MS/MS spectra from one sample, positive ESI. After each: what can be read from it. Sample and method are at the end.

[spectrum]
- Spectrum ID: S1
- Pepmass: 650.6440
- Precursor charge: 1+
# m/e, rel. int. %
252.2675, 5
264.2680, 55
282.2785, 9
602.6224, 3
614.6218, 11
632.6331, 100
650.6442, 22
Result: Lipid: Cer 18:1;O2/24:0 (C42H83NO3, [M+H]+). Double-bond positions are not determined. It comes off at 8.9 min.
Fragment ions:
- 252.2675 C17H34N+
- 264.2680 C18H34N+
- 282.2785 C18H36NO+
- 614.6218 C42H80NO+ loss of 2 H2O
- 632.6331 C42H82NO2+ loss of H2O
- 650.6442 C42H84NO3+ (precursor)

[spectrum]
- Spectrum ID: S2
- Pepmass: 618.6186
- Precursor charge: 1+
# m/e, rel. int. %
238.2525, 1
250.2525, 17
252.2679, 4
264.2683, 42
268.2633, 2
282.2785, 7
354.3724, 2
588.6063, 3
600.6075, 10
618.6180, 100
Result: Composition C41H80NO2+; not identified further. Likely class: Sphingolipids. Confidence 1.00. It comes off at 8.7 min.
Fragment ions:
- 250.2525 C17H32N+
- 252.2679 C17H34N+
- 264.2683 C18H34N+
- 268.2633 C17H34NO+
- 282.2785 C18H36NO+
- 588.6063 C40H78NO+ loss of CH2O
- 600.6075 C41H78NO+ loss of H2O
- 618.6180 C41H80NO2+ (precursor)

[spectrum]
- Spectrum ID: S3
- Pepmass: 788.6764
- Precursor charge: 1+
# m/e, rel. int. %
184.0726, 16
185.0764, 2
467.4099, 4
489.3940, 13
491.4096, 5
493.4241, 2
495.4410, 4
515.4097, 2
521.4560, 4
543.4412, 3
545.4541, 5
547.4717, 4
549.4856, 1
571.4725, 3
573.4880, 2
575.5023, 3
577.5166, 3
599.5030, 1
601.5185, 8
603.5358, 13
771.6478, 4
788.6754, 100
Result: Lipid: TG 46:4 (C49H86O6, [M+NH4]+). It comes off at 9.5 min.
Fragment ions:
- 467.4099 C29H55O4+
- 489.3940 C31H53O4+
- 491.4096 C31H55O4+
- 493.4241 C31H57O4+
- 495.4410 C31H59O4+
- 515.4097 C33H55O4+
- 521.4560 C33H61O4+
- 543.4412 C35H59O4+
- 545.4541 C35H61O4+
- 547.4717 C35H63O4+
- 549.4856 C35H65O4+
- 571.4725 C37H63O4+
- 573.4880 C37H65O4+
- 575.5023 C37H67O4+
- 577.5166 C37H69O4+
- 599.5030 C39H67O4+
- 601.5185 C39H69O4+
- 603.5358 C39H71O4+
- 771.6478 C49H87O6+ loss of NH3
- 788.6754 C49H90NO6+ (precursor)

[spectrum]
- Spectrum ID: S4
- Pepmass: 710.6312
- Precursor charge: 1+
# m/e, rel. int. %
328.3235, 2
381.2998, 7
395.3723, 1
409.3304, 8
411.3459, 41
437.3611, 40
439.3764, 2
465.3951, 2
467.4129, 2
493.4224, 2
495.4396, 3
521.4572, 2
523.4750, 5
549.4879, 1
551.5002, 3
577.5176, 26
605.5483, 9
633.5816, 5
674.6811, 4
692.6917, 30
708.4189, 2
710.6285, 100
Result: Lipid: TG 40:1 (C43H80O6, [M+NH4]+). It comes off at 9.2 min.
Fragment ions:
- 381.2998 C23H41O4+
- 409.3304 C25H45O4+
- 411.3459 C25H47O4+
- 437.3611 C27H49O4+
- 439.3764 C27H51O4+
- 465.3951 C29H53O4+
- 493.4224 C31H57O4+
- 495.4396 C31H59O4+
- 521.4572 C33H61O4+
- 551.5002 C35H67O4+
- 577.5176 C37H69O4+
- 605.5483 C39H73O4+
- 633.5816 C41H77O4+ loss of C2H7NO2
- 710.6285 C43H84NO6+ (precursor)

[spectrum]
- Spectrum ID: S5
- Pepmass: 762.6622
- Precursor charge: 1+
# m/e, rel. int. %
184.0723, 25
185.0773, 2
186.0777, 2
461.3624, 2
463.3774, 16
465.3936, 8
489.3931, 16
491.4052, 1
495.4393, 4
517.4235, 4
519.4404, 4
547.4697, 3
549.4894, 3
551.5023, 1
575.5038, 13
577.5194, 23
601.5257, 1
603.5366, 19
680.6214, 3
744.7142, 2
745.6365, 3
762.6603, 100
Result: triacylglycerol; TG 44:3; C47H84O6; [M+NH4]+. Only the total of carbons and double bonds is known. It comes off at 9.4 min.
Fragment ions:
- 461.3624 C29H49O4+
- 463.3774 C29H51O4+
- 465.3936 C29H53O4+
- 489.3931 C31H53O4+
- 491.4052 C31H55O4+
- 495.4393 C31H59O4+
- 517.4235 C33H57O4+
- 519.4404 C33H59O4+
- 547.4697 C35H63O4+
- 549.4894 C35H65O4+
- 551.5023 C35H67O4+
- 575.5038 C37H67O4+
- 577.5194 C37H69O4+
- 603.5366 C39H71O4+
- 680.6214 C42H82NO5+ loss of C5H6O
- 745.6365 C47H85O6+ loss of NH3
- 762.6603 C47H88NO6+ (precursor)

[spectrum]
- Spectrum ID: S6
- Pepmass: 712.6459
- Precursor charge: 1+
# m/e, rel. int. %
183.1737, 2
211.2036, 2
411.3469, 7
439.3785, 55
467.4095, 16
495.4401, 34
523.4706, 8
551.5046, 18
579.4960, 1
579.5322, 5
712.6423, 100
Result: [M+NH4]+ of TG 40:0, C43H82O6 (rule-based lipid annotation). It comes off at 9.5 min.
Fragment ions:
- 411.3469 C25H47O4+
- 439.3785 C27H51O4+
- 467.4095 C29H55O4+
- 495.4401 C31H59O4+
- 523.4706 C33H63O4+
- 551.5046 C35H67O4+
- 579.5322 C37H71O4+
- 712.6423 C43H86NO6+ (precursor)

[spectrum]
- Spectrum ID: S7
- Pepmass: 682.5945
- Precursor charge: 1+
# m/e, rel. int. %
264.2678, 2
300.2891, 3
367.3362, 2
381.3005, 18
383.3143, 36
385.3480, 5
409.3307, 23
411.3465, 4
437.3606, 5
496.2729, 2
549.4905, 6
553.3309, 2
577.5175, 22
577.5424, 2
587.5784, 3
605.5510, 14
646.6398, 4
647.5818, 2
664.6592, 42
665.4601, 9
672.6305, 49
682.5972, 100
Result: Lipid: TG 38:1 (C41H76O6, [M+NH4]+). It comes off at 8.9 min.
Fragment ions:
- 264.2678 C18H34N+
- 300.2891 C18H38NO2+
- 367.3362 C27H43+
- 381.3005 C23H41O4+
- 383.3143 C23H43O4+
- 409.3307 C25H45O4+
- 411.3465 C25H47O4+
- 437.3606 C27H49O4+
- 577.5175 C37H69O4+
- 587.5784 C40H75O2+ loss of CH5NO4
- 605.5510 C39H73O4+ loss of C2H7NO2
- 682.5972 C41H80NO6+ (precursor)

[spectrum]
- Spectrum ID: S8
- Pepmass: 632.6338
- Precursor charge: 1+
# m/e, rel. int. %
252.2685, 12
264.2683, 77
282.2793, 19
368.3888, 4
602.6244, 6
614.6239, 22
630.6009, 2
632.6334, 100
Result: Composition C42H82NO2+; not identified further. Likely class: Sphingolipids. Confidence 1.00. It comes off at 8.9 min.
Fragment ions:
- 252.2685 C17H34N+
- 264.2683 C18H34N+
- 282.2793 C18H36NO+
- 368.3888 C24H50NO+
- 602.6244 C41H80NO+ loss of CH2O
- 614.6239 C42H80NO+ loss of H2O
- 632.6334 C42H82NO2+ (precursor)

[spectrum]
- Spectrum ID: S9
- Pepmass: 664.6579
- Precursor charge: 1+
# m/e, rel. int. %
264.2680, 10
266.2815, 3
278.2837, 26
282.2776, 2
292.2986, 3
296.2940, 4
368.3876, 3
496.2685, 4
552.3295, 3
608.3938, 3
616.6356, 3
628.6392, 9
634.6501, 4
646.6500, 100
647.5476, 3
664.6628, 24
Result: Likely formula C43H85NO3 ([M+H]+, ion C43H86NO3+). Likely class: Sphingolipids. Confidence 0.99. It comes off at 9.1 min.
Fragment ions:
- 264.2680 C18H34N+
- 278.2837 C19H36N+
- 628.6392 C43H82NO+ loss of 2 H2O
- 646.6500 C43H84NO2+ loss of H2O
- 664.6628 C43H86NO3+ (precursor)

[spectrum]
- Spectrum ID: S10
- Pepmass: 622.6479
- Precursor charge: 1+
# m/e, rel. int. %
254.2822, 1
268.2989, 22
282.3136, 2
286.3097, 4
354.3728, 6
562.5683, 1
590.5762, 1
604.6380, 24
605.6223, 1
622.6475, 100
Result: Likely formula C41H83NO2 ([M+H]+, ion C41H84NO2+). Likely class: Fatty Acyls. Confidence 0.99. It comes off at 9.1 min.
Fragment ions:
- 268.2989 C18H38N+
- 282.3136 C19H40N+
- 286.3097 C18H40NO+
- 354.3728 C23H48NO+
- 604.6380 C41H82NO+ loss of H2O
- 605.6223 C41H81O2+ loss of NH3
- 622.6475 C41H84NO2+ (precursor)
Ranked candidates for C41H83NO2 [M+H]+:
- CCCCCCCCCCCCCCCCCCCCCCC(=O)NC(C)C(O)CCCCCCCCCCCCCCC (in silico) 0.19
- something else 0.81

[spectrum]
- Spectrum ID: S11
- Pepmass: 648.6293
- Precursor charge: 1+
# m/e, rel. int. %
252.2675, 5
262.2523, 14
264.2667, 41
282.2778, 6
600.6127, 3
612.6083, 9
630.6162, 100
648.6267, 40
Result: ceramide; Cer 42:2;O2; C42H81NO3; [M+H]+. It comes off at 8.5 min.
Fragment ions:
- 252.2675 C17H34N+
- 262.2523 C18H32N+
- 264.2667 C18H34N+
- 282.2778 C18H36NO+
- 612.6083 C42H78NO+ loss of 2 H2O
- 630.6162 C42H80NO2+ loss of H2O
- 648.6267 C42H82NO3+ (precursor)

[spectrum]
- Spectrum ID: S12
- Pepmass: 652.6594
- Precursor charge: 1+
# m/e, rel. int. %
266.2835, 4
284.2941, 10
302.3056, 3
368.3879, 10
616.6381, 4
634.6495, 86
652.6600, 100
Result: Cer 42:0;O2, C42H85NO3, [M+H]+ (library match). Sum composition; the individual chains are not resolved. Compound class: ceramide. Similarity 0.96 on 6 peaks. It comes off at 9.1 min.
Fragment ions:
- 266.2835 C18H36N+
- 284.2941 C18H38NO+
- 302.3056 C18H40NO2+
- 368.3879 C24H50NO+
- 616.6381 C42H82NO+ loss of 2 H2O
- 634.6495 C42H84NO2+ loss of H2O
- 652.6600 C42H86NO3+ (precursor)

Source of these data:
Organism: Homo sapiens
Preparation in this study: Serum lipid extraction.
Run details: material: serum; method: LC-QTOF positive mode; clinical group: benign multiple sclerosis
Study: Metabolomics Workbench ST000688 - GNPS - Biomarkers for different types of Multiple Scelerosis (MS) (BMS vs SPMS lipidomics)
